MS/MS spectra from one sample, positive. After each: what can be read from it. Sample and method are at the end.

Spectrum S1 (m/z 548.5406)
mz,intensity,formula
264.2687,999,C18H34N+
298.3481,510,
226.9505,369,
236.2374,369,C16H30N+
548.5356,292,C36H70NO2+ (precursor)
296.3329,172,
243.9452,158,
299.3465,158,
352.3954,134,
144.0004,120,
423.2340,120,
152.9633,113,
391.2335,113,
524.6303,113,
531.5283,98,
313.0223,95,
261.8424,91,
265.1746,91,
342.9165,91,
479.9844,91,
87.9777,88,
140.0690,88,
226.8806,81,
267.2470,81,
283.3012,81,
245.1105,74,
298.9800,74,
342.9868,74,
Call: ceramide; Cer 36:1;O2; C36H71NO3; [M+H-H2O]+. RT = 10.5 min

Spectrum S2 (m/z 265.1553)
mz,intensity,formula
120.0811,999,C8H10N+ loss of C6H11NO3
265.1537,185,C14H21N2O3+ (precursor)
114.9968,155,
219.1507,155,
165.9671,102,
160.9501,99,
216.1401,84,
198.9522,72,
121.0799,69,
144.9744,66,
91.0549,63,C7H7+ loss of C7H14N2O3
148.1202,63,
215.0223,63,
246.0605,57,
176.9019,54,
222.8968,54,
113.0696,51,C5H9N2O+ loss of C9H12O2
129.0639,51,
171.0151,48,
Call: Ion C14H21N2O3+, likely [M+H]+ of C14H20N2O3; structure open. Class: Carboxylic acids and derivatives. (p = 0.92). RT = 1.6 min.
Candidates for C14H20N2O3 [M+H]+, with the chance of each: 13% Phenylalanylvaline, CC(C)C(NC(=O)C(N)Cc1ccccc1)C(=O)O; 4% CC(C)C(NC(=O)CNCc1ccccc1)C(=O)O; 83% other

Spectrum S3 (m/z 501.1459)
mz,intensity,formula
163.0605,999,C6H11O5+
145.0530,513,
141.0174,325,C6H5O4+
127.0382,227,C6H7O3+
142.9408,210,
159.0174,131,
236.9104,131,
128.0403,112,
95.0879,108,
191.0284,108,
286.9936,108,
347.0907,105,
404.9995,99,
177.0388,95,C6H9O6+
257.2146,95,
267.8788,95,
285.0585,92,
476.2098,92,
321.0829,89,
325.2454,89,
303.1324,82,
382.4548,82,
461.1125,82,C15H25O16+ loss of C3H4
135.1178,79,
176.1577,79,
420.1199,79,
490.5228,79,
499.2001,79,
Call: Ion formula C18H29O16+; adduct and structure open. (p = 0.97). RT = 4.7 min

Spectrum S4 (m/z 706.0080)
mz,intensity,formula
644.0054,999,C19H21ClFKNO18+ loss of CH2O3
602.0180,174,
622.0251,169,
677.9838,152,C19H21ClFKO21+•
518.0151,84,
478.9741,81,C18H13ClKO11+
589.8409,79,
603.0303,79,
503.9754,77,C12H16ClKNO16+
258.9891,73,
356.8669,73,
453.9886,73,
640.9966,73,
84.9579,71,
319.9405,71,C4H8ClKNO11+
643.9488,71,C17H16ClKNO21+ loss of C3H7F
645.0214,69,
501.0952,64,
327.8867,62,
416.0673,62,
644.5313,60,
582.0330,54,
520.0029,51,
550.1203,49,
466.5136,45,
645.2774,45,
657.9613,45,
669.0132,45,
Call: Formula only (level 4): C20H23ClFNO21, [M+K]+. RT = 1.1 min

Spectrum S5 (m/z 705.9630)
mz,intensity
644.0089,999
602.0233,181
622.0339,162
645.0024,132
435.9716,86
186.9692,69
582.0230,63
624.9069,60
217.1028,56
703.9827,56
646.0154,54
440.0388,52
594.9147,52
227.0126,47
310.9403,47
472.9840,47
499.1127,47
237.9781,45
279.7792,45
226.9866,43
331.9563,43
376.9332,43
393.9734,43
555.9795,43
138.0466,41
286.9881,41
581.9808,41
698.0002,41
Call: Level 4: C14H16FN7O19P2 | [M+K]+. RT = 1.6 min

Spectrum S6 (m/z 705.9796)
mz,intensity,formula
644.0104,999,C19H22FKO19S+•
705.9857,473,
645.0231,135,
602.0418,127,C19H21FNO18S+ loss of HKO2S
579.8014,89,
141.0957,86,
300.0486,86,
552.2167,84,
310.9156,79,
529.8601,76,C7H6FKNO19S2+ loss of C12H16O
704.3579,76,
222.9689,71,
622.0363,71,C18H21FNO20S+ loss of CHKS
646.0017,71,
83.0193,69,
433.9697,69,
579.0252,66,
250.1181,64,
340.1511,64,
494.5989,64,
663.9932,64,
690.4595,64,
383.0890,61,
641.0065,61,
459.1739,58,
675.0807,58,
702.3685,58,
619.0316,56,
Call: Formula only (level 4): C19H22FNO20S2, [M+K]+. RT = 2.7 min

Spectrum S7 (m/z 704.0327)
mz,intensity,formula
644.0083,999,C17H18F3NO20P+ loss of C2H4O2
602.0198,316,
622.0392,187,
644.9996,150,C16H18F2NO22P+•
517.9979,126,
645.0374,118,
288.9320,106,
677.9811,94,
187.0325,89,C5H10F2O3P+
380.9753,86,
415.9803,86,
582.0192,76,
313.8397,72,
349.0056,69,
366.9855,69,
644.9328,69,
679.9933,69,
479.9933,64,C16H10F3NO11P+
529.4457,64,
413.9655,62,
460.9171,62,C11H4F2O16P+
565.9828,62,
637.9670,62,
641.0052,62,
282.0417,59,
310.9520,59,
338.0007,59,
393.9732,59,
Call: Formula only (level 4): ion C19H22F3NO22P+; adduct uncertain. RT = 1.5 min

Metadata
Source: Homo sapiens
Mass spectrometer: impact
Time: day 2
Material: feces
Extract: ethanol-water (9:1)
Clinical group: healthy
Method: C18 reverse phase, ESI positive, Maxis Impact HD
Dataset: Malawi Legume Study
Accession: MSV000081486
